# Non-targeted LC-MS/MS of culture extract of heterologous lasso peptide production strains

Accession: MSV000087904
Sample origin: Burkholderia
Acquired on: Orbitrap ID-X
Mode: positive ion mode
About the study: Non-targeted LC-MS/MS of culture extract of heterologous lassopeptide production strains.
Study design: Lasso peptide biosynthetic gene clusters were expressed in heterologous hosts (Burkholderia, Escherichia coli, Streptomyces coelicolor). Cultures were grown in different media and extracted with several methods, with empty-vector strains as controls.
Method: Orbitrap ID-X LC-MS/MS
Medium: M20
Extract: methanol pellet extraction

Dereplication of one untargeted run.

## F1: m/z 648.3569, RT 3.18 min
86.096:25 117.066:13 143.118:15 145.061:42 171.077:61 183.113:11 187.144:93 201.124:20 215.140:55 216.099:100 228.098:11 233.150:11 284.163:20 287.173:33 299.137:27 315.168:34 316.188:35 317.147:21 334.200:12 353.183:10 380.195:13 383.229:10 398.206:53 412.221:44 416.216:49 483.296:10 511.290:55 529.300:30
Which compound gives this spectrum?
C27H50N7O11+; most likely C27H49N7O11 as [M+H]+. No structure assigned.

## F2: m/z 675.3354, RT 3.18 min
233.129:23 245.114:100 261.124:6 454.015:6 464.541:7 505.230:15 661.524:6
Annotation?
C32H47N6O10+; most likely C32H46N6O10 as [M+H]+. No structure assigned.

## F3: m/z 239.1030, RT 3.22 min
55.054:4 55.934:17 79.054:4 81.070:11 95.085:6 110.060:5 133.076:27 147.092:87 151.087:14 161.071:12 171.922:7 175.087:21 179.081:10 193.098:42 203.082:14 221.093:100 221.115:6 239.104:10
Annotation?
C11H15N2O4+; most likely C11H14N2O4 as [M+H]+. No structure assigned.
Candidates for C11H14N2O4 [M+H]+, with the chance of each: 0.21 3-[5-(2-carboxyethyl)-6-methylpyrazin-2-yl]propanoic acid, Cc1nc(CCC(=O)O)cnc1CCC(=O)O; 0.07 O=C(O)CCCc1cnc(CCC(=O)O)cn1 (in silico); 0.72 something else

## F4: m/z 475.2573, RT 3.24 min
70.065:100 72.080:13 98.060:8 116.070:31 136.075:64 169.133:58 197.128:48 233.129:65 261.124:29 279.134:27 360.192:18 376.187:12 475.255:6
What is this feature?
C24H35N4O6+; most likely C24H34N4O6 as [M+H]+. No structure assigned.
Candidates for C24H34N4O6 [M+H]+, with the chance of each: 0.22 CC(C)C(N)C(=O)N1CCCC1C(=O)NC(Cc1ccc(O)cc1)C(=O)N1CCCC1C(=O)O (in silico); 0.78 something else

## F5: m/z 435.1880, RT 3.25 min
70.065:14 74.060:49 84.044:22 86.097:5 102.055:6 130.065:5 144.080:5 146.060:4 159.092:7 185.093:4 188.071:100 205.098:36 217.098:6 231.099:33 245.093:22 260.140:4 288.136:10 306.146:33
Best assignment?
C20H27N4O7+; most likely C20H26N4O7 as [M+H]+. No structure assigned.
Candidates for C20H26N4O7 [M+H]+, with the chance of each: 0.07 CC(O)C(NC(=O)C(N)CCC(=O)O)C(=O)NC(Cc1c[nH]c2ccccc12)C(=O)O; 0.05 CC(O)C(NC(=O)CCC(N)C(=O)O)C(=O)NC(Cc1c[nH]c2ccccc12)C(=O)O (in silico); 0.04 CC(O)C(N)C(=O)NC(CCC(=O)O)C(=O)NC(Cc1c[nH]c2ccccc12)C(=O)O; 0.84 something else

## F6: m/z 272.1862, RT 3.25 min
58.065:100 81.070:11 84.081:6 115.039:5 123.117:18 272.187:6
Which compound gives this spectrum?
C14H26NO4+; most likely C14H25NO4 as [M+H]+. No structure assigned. Class: Fatty Acyls.
Candidates for C14H25NO4 [M+H]+, with the chance of each: 0.25 COC(=O)CCC(=O)OC1CC(C)(C)NC(C)(C)C1; 0.23 CC1(C)CC(OC(=O)CCCC(=O)O)CC(C)(C)N1; 0.04 CC(CC(=O)OC1CC(C)(C)NC(C)(C)C1)C(=O)O; 0.48 something else

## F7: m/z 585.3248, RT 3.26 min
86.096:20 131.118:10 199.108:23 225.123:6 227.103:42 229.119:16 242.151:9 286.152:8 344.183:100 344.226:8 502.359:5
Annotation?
C26H45N6O9+; most likely C26H44N6O9 as [M+H]+. No structure assigned.
Candidates for C26H44N6O9 [M+H]+, with the chance of each: 0.11 CC(C)CC(N)C(=O)NC(CCC(N)=O)C(=O)N1CCCC1C(=O)NC(CCC(=O)O)C(=O)NC(C(=O)O)C(C)C (in silico); 0.07 CCC(C)C(N)C(=O)NC(CCC(N)=O)C(=O)N1CCCC1C(=O)NC(CCC(=O)O)C(=O)NC(C(=O)O)C(C)C (in silico); 0.82 something else

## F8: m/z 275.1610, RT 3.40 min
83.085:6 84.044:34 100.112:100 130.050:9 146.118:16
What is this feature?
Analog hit: gamma-Glutamylleucine | CC(C)CC(NC(=O)CCC(N)C(=O)O)C(=O)O | [M+H]+ | delta +14.0157 | +CH2. That gives C12H22N2O5 ([M+H]+). Suggests one more CH2 (methylated form or homolog). The link is tentative.

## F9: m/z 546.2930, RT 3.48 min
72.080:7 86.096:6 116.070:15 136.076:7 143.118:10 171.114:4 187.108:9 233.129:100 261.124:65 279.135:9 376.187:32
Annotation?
C27H40N5O7+; most likely C27H39N5O7 as [M+H]+. No structure assigned. Class: Polypeptides.
Candidates for C27H39N5O7 [M+H]+, with the chance of each: 0.09 CC(N)C(=O)NC(C(=O)N1CCCC1C(=O)NC(Cc1ccc(O)cc1)C(=O)N1CCCC1C(=O)O)C(C)C; 0.03 CCC(C)C(NC(=O)CN)C(=O)N1CCCC1C(=O)NC(Cc1ccc(O)cc1)C(=O)N1CCCC1C(=O)O (in silico); 0.88 something else

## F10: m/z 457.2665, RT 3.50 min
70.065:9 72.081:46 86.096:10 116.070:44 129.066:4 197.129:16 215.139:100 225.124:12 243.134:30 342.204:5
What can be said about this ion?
C21H37N4O7+; most likely C21H36N4O7 as [M+H]+. No structure assigned.
Candidates for C21H36N4O7 [M+H]+, with the chance of each: 0.08 CCC(C)C(NC(=O)C(N)CCC(=O)O)C(=O)NC(C(=O)N1CCCC1C(=O)O)C(C)C (in silico); 0.06 CC(C)CC(NC(=O)C(N)CCC(=O)O)C(=O)NC(C(=O)N1CCCC1C(=O)O)C(C)C (in silico); 0.86 something else

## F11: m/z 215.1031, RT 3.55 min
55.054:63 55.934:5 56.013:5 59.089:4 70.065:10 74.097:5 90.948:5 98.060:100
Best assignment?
C9H15N2O4+; most likely C9H14N2O4 as [M+H]+. No structure assigned.

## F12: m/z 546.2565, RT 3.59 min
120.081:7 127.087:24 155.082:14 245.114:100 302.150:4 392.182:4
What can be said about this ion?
C26H36N5O8+; most likely C26H35N5O8 as [M+H]+. No structure assigned.
Candidates for C26H35N5O8 [M+H]+, with the chance of each: 0.18 NCC(=O)N1CCCC1C(=O)NC(Cc1ccccc1)C(=O)N1CCCC1C(=O)NC(CCC(=O)O)C(=O)O (in silico); 0.82 something else
